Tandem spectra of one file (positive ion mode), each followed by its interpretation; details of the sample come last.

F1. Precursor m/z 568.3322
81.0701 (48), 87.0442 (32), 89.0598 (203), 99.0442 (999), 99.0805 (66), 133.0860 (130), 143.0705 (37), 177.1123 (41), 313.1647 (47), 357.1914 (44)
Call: Likely formula C26H46O12 ([M+NH4]+, ion C26H50NO12+). Elutes at 509 s.
Peaks: 177.1123 = C8H17O4+; 133.0860 = C6H13O3+; 99.0805 = C6H11O+; 99.0442 = C5H7O2+; 89.0598 = C4H9O2+; 81.0701 = C6H9+

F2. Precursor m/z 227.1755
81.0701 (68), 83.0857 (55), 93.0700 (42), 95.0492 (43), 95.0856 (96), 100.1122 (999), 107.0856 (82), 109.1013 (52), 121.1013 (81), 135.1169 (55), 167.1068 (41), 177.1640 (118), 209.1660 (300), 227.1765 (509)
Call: Composition C12H23N2O2+; not identified further. Elutes at 510 s.
Peaks: 227.1765 = C12H23N2O2+ (precursor); 209.1660 = C12H21N2O+; 167.1068 = C10H15O2+; 135.1169 = C10H15+; 121.1013 = C9H13+; 109.1013 = C8H13+; 107.0856 = C8H11+; 100.1122 = C6H14N+; 95.0856 = C7H11+; 95.0492 = C6H7O+; 93.0700 = C7H9+; 83.0857 = C6H11+; 81.0701 = C6H9+

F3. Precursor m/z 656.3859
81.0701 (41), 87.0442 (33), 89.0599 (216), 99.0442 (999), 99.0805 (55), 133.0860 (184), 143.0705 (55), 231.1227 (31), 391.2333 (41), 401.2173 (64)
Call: Likely formula C30H54O14 ([M+NH4]+, ion C30H58NO14+). Elutes at 510 s.
Peaks: 391.2333 = C19H35O8+; 143.0705 = C7H11O3+; 133.0860 = C6H13O3+; 99.0805 = C6H11O+; 99.0442 = C5H7O2+; 89.0599 = C4H9O2+; 81.0701 = C6H9+

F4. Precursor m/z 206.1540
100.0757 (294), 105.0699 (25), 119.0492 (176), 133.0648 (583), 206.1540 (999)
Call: Likely formula C13H19NO ([M+H]+, ion C13H20NO+). Elutes at 512 s.
Peaks: 206.1540 = C13H20NO+ (precursor); 133.0648 = C9H9O+; 119.0492 = C8H7O+; 105.0699 = C8H9+; 100.0757 = C5H10NO+

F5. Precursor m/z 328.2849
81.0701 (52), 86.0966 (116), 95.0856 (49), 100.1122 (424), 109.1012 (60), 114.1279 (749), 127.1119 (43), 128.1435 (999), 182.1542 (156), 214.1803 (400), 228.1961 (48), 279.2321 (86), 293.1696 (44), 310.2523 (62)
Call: Composition C19H38NO3+; not identified further. Elutes at 514 s.
Peaks: 279.2321 = C18H31O2+; 228.1961 = C13H26NO2+; 214.1803 = C12H24NO2+; 182.1542 = C11H20NO+; 128.1435 = C8H18N+; 127.1119 = C8H15O+; 114.1279 = C7H16N+; 109.1012 = C8H13+; 100.1122 = C6H14N+; 95.0856 = C7H11+; 86.0966 = C5H12N+; 81.0701 = C6H9+

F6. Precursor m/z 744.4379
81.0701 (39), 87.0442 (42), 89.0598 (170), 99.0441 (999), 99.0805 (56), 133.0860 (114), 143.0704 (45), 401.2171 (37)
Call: Likely formula C34H62O16 ([M+NH4]+, ion C34H66NO16+). Elutes at 515 s.
Peaks: 143.0704 = C7H11O3+; 133.0860 = C6H13O3+; 99.0805 = C6H11O+; 99.0441 = C5H7O2+; 89.0598 = C4H9O2+; 87.0442 = C4H7O2+

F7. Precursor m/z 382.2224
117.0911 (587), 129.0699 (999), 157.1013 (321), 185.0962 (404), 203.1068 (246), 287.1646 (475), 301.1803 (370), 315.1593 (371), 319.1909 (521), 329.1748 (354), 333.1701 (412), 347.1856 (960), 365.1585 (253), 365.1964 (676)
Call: Likely formula C20H28O6 ([M+NH4]+, ion C20H32NO6+). Elutes at 516 s.
Peaks: 365.1964 = C20H29O6+; 347.1856 = C20H27O5+; 333.1701 = C19H25O5+; 329.1748 = C20H25O4+; 319.1909 = C19H27O4+; 315.1593 = C19H23O4+; 301.1803 = C19H25O3+; 287.1646 = C18H23O3+; 203.1068 = C13H15O2+; 185.0962 = C13H13O+; 157.1013 = C12H13+; 129.0699 = C10H9+; 117.0911 = C6H13O2+

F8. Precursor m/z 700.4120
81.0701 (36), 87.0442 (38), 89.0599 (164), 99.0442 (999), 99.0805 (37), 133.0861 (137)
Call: Likely formula C32H58O15 ([M+NH4]+, ion C32H62NO15+). Class: Carboxylic acids and derivatives. Elutes at 517 s.
Peaks: 133.0861 = C6H13O3+; 99.0442 = C5H7O2+; 89.0599 = C4H9O2+

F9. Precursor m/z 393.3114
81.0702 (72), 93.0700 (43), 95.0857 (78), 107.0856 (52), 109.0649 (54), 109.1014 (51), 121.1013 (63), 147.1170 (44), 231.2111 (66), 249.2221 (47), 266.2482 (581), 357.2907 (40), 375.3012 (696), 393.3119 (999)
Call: Composition C23H41N2O3+; not identified further. Elutes at 520 s.
Peaks: 393.3119 = C23H41N2O3+ (precursor); 375.3012 = C23H39N2O2+; 357.2907 = C23H37N2O+; 266.2482 = C17H32NO+; 249.2221 = C17H29O+; 231.2111 = C17H27+; 147.1170 = C11H15+; 121.1013 = C9H13+; 109.1014 = C8H13+; 109.0649 = C7H9O+; 107.0856 = C8H11+; 95.0857 = C7H11+; 93.0700 = C7H9+; 81.0702 = C6H9+

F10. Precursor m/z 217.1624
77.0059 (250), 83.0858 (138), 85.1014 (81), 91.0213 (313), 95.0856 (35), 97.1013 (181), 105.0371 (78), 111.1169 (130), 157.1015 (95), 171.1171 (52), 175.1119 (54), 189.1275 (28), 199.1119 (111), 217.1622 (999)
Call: Likely formula C12H24OS ([M+H]+, ion C12H25OS+). Elutes at 520 s.
Peaks: 217.1622 = C12H25OS+ (precursor); 111.1169 = C8H15+; 105.0371 = C4H9OS+; 97.1013 = C7H13+; 95.0856 = C7H11+; 91.0213 = C3H7OS+; 85.1014 = C6H13+; 83.0858 = C6H11+; 77.0059 = C2H5OS+

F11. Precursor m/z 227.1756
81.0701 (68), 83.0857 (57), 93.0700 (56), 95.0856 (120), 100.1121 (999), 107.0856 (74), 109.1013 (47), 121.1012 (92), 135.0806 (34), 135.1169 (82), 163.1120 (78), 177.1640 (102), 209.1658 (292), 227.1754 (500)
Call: Composition C12H23N2O2+; not identified further. Elutes at 521 s.
Peaks: 227.1754 = C12H23N2O2+ (precursor); 209.1658 = C12H21N2O+; 163.1120 = C11H15O+; 135.1169 = C10H15+; 121.1012 = C9H13+; 109.1013 = C8H13+; 107.0856 = C8H11+; 100.1121 = C6H14N+; 95.0856 = C7H11+; 93.0700 = C7H9+; 83.0857 = C6H11+; 81.0701 = C6H9+

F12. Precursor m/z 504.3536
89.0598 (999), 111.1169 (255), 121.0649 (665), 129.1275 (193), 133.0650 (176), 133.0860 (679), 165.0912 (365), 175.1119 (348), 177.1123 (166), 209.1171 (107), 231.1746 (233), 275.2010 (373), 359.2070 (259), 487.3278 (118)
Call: Likely formula C26H46O8 ([M+NH4]+, ion C26H50NO8+). Elutes at 522 s.
Peaks: 487.3278 = C26H47O8+; 359.2070 = C18H31O7+; 275.2010 = C18H27O2+; 231.1746 = C16H23O+; 209.1171 = C12H17O3+; 177.1123 = C8H17O4+; 175.1119 = C12H15O+; 165.0912 = C10H13O2+; 133.0860 = C6H13O3+; 133.0650 = C9H9O+; 129.1275 = C8H17O+; 121.0649 = C8H9O+; 111.1169 = C8H15+; 89.0598 = C4H9O2+

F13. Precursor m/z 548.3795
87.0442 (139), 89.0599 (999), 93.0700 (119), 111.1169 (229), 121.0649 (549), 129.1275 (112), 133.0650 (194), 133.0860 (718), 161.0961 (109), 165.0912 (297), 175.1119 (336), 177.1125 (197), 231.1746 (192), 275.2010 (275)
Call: Likely formula C28H50O9 ([M+NH4]+, ion C28H54NO9+). Elutes at 525 s.
Peaks: 275.2010 = C18H27O2+; 231.1746 = C16H23O+; 177.1125 = C8H17O4+; 175.1119 = C12H15O+; 165.0912 = C10H13O2+; 161.0961 = C11H13O+; 133.0860 = C6H13O3+; 133.0650 = C9H9O+; 129.1275 = C8H17O+; 121.0649 = C8H9O+; 111.1169 = C8H15+; 93.0700 = C7H9+; 89.0599 = C4H9O2+; 87.0442 = C4H7O2+

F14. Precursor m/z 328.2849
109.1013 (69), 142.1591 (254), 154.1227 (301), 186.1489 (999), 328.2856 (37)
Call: Ion formula probably C19H38NO3+. Elutes at 526 s.
Peaks: 328.2856 = C19H38NO3+ (precursor); 186.1489 = C10H20NO2+; 154.1227 = C9H16NO+; 142.1591 = C9H20N+; 109.1013 = C8H13+

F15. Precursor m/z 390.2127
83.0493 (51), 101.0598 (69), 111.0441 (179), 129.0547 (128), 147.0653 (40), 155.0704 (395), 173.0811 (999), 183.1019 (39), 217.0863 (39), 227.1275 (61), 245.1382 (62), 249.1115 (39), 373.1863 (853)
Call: Likely formula C18H28O8 ([M+NH4]+, ion C18H32NO8+). Class: Carboxylic acids and derivatives. Elutes at 528 s.
Peaks: 373.1863 = C18H29O8+; 245.1382 = C12H21O5+; 227.1275 = C12H19O4+; 173.0811 = C8H13O4+; 155.0704 = C8H11O3+; 129.0547 = C6H9O3+; 111.0441 = C6H7O2+; 101.0598 = C5H9O2+; 83.0493 = C5H7O+
Candidates for C18H28O8 [M+NH4]+, with the chance of each: O=C1CCCCC(=O)OCCOC(=O)CCCCC(=O)OCCCCO1 (in silico) 11%; not listed 89%

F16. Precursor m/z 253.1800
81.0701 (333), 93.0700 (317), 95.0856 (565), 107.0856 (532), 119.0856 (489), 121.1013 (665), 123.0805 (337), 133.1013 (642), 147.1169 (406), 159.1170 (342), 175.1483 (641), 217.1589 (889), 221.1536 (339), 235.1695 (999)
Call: Likely formula C15H24O3 ([M+H]+, ion C15H25O3+). Elutes at 529 s.
Peaks: 235.1695 = C15H23O2+; 221.1536 = C14H21O2+; 217.1589 = C15H21O+; 175.1483 = C13H19+; 159.1170 = C12H15+; 147.1169 = C11H15+; 133.1013 = C10H13+; 123.0805 = C8H11O+; 121.1013 = C9H13+; 119.0856 = C9H11+; 107.0856 = C8H11+; 95.0856 = C7H11+; 93.0700 = C7H9+; 81.0701 = C6H9+

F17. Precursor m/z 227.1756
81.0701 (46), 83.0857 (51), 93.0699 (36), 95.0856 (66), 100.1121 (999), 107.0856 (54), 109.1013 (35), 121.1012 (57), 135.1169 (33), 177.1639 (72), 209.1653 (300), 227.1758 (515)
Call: Composition C12H23N2O2+; not identified further. Elutes at 530 s.
Peaks: 227.1758 = C12H23N2O2+ (precursor); 209.1653 = C12H21N2O+; 121.1012 = C9H13+; 107.0856 = C8H11+; 100.1121 = C6H14N+; 95.0856 = C7H11+; 83.0857 = C6H11+; 81.0701 = C6H9+

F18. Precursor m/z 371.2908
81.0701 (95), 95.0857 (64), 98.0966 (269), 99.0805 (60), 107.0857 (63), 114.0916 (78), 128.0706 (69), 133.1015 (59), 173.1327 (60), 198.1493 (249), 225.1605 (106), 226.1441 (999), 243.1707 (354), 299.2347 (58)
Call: Ion formula probably C20H39N2O4+. Elutes at 532 s.
Peaks: 243.1707 = C12H23N2O3+; 226.1441 = C12H20NO3+; 225.1605 = C12H21N2O2+; 198.1493 = C11H20NO2+; 173.1327 = C13H17+; 133.1015 = C10H13+; 128.0706 = C6H10NO2+; 114.0916 = C6H12NO+; 107.0857 = C8H11+; 99.0805 = C6H11O+; 98.0966 = C6H12N+; 95.0857 = C7H11+; 81.0701 = C6H9+

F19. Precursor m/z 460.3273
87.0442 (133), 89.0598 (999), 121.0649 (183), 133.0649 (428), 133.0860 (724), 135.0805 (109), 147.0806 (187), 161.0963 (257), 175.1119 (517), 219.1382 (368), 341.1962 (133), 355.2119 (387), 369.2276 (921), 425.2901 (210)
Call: Likely formula C24H42O7 ([M+NH4]+, ion C24H46NO7+). Elutes at 534 s.
Peaks: 425.2901 = C24H41O6+; 219.1382 = C14H19O2+; 175.1119 = C12H15O+; 161.0963 = C11H13O+; 147.0806 = C10H11O+; 135.0805 = C9H11O+; 133.0649 = C9H9O+; 121.0649 = C8H9O+; 87.0442 = C4H7O2+

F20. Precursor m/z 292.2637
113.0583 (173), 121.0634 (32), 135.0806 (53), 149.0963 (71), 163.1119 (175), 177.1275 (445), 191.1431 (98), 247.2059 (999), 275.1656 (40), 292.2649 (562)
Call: Composition C19H34NO+; not identified further. Elutes at 535 s.
Peaks: 292.2649 = C19H34NO+ (precursor); 247.2059 = C17H27O+; 191.1431 = C13H19O+; 177.1275 = C12H17O+; 163.1119 = C11H15O+; 149.0963 = C10H13O+; 135.0806 = C9H11O+

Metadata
Source given for the study: environmental samples
MS platform: Q Exactive
Study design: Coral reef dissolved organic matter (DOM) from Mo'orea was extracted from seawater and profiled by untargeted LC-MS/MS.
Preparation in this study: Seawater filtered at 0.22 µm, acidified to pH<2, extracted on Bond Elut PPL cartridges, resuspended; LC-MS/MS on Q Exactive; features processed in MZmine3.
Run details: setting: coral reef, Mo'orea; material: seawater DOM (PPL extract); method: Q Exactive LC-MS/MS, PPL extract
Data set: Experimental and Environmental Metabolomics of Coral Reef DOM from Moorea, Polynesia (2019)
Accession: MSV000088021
